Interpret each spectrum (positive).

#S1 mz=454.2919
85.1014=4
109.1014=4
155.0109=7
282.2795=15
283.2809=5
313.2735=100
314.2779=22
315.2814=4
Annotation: Fragments are those of a lysophosphatidylethanolamine. Mass fits LPE 16:0, C21H44NO7P, as [M+H]+. Eluted at 6.5 min.

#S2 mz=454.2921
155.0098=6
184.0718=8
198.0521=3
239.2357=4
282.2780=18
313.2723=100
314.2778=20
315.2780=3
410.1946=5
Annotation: The ion is C21H45NO7P+. Eluted at 6.5 min.

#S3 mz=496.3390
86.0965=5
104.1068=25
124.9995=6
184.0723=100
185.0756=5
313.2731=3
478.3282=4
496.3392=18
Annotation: [M+H]+ of LPC 16:0, C24H50NO7P (rule-based lipid annotation). Eluted at 6.5 min.

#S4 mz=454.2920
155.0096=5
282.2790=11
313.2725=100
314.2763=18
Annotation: Level 3: LPE 16:0 | C21H44NO7P | [M+H]+. Eluted at 6.5 min.

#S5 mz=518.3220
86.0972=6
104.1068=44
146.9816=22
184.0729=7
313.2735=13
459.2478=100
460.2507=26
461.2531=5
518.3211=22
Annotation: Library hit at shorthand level: LPC 16:0 | C24H50NO7P | [M+Na]+. Eluted at 6.5 min.

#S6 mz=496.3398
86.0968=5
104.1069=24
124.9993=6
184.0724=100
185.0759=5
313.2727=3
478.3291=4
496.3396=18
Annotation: Level 3: LPC 16:0 | C24H50NO7P | [M+H]+. Eluted at 6.6 min.

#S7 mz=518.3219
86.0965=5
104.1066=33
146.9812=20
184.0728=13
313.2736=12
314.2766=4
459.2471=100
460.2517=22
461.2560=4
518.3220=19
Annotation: Tentative: LPC 16:0 (C24H50NO7P, [M+Na]+). Eluted at 6.6 min.

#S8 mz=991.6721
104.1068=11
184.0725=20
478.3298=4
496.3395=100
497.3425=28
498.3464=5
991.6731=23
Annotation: The ion is C48H101N2O14P2+. Eluted at 6.6 min.

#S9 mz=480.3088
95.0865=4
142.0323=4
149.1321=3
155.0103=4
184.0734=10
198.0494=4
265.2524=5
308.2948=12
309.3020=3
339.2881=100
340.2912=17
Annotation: The ion is C23H47NO7P+. Eluted at 6.6 min.

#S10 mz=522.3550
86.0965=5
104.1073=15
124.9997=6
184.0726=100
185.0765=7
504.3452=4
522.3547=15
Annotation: [M+H]+ of LPC 18:1, C26H52NO7P (rule-based lipid annotation). Eluted at 6.7 min.

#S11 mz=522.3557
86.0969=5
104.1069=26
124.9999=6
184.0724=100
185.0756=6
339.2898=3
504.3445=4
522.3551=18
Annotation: Lipid: LPC 18:1 (C26H52NO7P, [M+H]+). Eluted at 6.7 min.

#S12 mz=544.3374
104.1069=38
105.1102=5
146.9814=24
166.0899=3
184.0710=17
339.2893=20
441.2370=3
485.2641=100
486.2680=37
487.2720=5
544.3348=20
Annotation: C26H52NNaO7P+; most likely C26H52NO7P as [M+Na]+. No structure assigned. Eluted at 6.7 min.

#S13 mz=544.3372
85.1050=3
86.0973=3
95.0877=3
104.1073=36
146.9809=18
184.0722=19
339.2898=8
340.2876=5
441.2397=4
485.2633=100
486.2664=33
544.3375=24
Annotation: C26H52NNaO7P+; most likely C26H52NO7P as [M+Na]+. No structure assigned. Class: Glycerophospholipids. Eluted at 6.7 min.

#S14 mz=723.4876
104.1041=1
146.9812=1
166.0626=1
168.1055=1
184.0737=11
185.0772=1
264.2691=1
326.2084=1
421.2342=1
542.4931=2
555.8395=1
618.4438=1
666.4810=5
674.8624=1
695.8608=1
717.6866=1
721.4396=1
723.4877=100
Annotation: Not annotated. Eluted at 6.9 min.

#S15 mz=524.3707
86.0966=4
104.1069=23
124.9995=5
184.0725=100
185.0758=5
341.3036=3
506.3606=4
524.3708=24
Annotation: [M+H]+ of LPC 18:0, C26H54NO7P (rule-based lipid annotation). Eluted at 7.3 min.

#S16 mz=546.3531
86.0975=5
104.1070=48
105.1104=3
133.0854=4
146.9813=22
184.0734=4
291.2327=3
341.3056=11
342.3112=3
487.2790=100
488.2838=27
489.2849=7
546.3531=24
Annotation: LPC 18:0, C26H54NO7P, [M+Na]+ (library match). Eluted at 7.3 min.

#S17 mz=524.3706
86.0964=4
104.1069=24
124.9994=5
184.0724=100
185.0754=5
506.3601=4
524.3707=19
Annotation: Level 3: LPC 18:0 | C26H54NO7P | [M+H]+. Eluted at 7.3 min.

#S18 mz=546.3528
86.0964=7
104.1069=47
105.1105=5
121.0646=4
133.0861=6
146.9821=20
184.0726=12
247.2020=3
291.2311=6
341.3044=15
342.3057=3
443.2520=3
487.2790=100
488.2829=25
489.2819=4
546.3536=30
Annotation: [M+Na]+ of C26H54NO7P. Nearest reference: LPC 18:0; the fit is partial. Eluted at 7.3 min.

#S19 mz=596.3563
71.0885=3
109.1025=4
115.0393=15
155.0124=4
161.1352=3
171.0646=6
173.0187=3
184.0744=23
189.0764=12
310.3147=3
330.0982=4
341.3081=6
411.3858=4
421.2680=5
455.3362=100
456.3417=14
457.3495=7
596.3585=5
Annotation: The ion is C28H55NO10P+. Eluted at 7.4 min.

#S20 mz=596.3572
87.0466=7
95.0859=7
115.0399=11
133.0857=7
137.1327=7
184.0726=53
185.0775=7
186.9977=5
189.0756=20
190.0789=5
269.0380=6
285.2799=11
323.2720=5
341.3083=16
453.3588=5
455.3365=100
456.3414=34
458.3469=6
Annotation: The ion is C28H55NO10P+. Eluted at 7.5 min.

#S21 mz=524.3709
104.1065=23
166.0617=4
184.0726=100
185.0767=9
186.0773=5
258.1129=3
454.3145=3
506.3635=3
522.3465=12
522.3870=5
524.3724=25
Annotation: LPC 18:0, C26H54NO7P, [M+H]+; lysophosphatidylcholine by its class-specific fragments. Eluted at 7.6 min.

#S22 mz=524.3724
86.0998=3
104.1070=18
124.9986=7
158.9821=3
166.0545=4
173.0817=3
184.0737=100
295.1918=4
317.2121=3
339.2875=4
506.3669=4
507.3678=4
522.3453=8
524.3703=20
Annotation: Lipid: LPC 18:0 (C26H54NO7P, [M+H]+). Eluted at 7.6 min.

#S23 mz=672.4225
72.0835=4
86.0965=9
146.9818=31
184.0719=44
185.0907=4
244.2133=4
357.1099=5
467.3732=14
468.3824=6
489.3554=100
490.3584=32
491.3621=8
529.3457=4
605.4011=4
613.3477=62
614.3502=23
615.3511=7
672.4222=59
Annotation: [M+Na]+ of PC 25:1;O, C33H64NO9P. Eluted at 7.8 min.

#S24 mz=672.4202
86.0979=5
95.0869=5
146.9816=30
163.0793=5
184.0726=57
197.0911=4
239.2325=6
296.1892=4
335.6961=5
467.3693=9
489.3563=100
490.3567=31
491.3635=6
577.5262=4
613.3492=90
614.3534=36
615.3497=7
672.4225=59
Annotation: [M+Na]+ of PC 25:1;O, C33H64NO9P. Eluted at 7.9 min.

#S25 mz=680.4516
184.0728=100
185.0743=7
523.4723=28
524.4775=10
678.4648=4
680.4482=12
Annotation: The ion is C34H67NO10P+. Eluted at 7.9 min.

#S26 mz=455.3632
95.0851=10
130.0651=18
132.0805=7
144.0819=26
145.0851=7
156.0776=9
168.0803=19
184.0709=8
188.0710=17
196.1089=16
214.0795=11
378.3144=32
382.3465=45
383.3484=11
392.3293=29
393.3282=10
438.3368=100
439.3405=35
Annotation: C29H47N2O2+; most likely C29H46N2O2 as [M+H]+. No structure assigned. Eluted at 8.1 min.
Possible structures for C29H46N2O2 [M+H]+ (probability): CCCCCCCCCCCCCCCCCC1NC(C(=O)O)Cc2c1[nH]c1ccccc21 (in silico) 0.20 | none of these 0.80

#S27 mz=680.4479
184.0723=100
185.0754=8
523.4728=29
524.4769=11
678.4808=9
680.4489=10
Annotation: The ion is C34H67NO10P+. Class: Glycerophospholipids. Eluted at 8.2 min.

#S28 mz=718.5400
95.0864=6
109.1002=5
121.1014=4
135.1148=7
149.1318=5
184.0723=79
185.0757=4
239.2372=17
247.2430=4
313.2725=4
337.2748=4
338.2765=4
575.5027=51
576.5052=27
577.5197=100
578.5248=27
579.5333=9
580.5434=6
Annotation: The ion is C39H77NO8P+. Eluted at 8.5 min.

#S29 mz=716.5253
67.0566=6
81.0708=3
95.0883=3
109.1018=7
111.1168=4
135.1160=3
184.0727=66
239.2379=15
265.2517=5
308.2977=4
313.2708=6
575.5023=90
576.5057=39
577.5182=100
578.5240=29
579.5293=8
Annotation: The ion is C39H75NO8P+. Eluted at 8.6 min.

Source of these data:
Mass spectrometer: impact
Time: 72 h
Medium: Cordwell artificial sputum medium
Setting: static 24-well plate, 37 C
Run type: medium control
Project: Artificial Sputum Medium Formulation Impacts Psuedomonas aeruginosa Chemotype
Keywords: artificial sputum medium, ASM, Biofilm
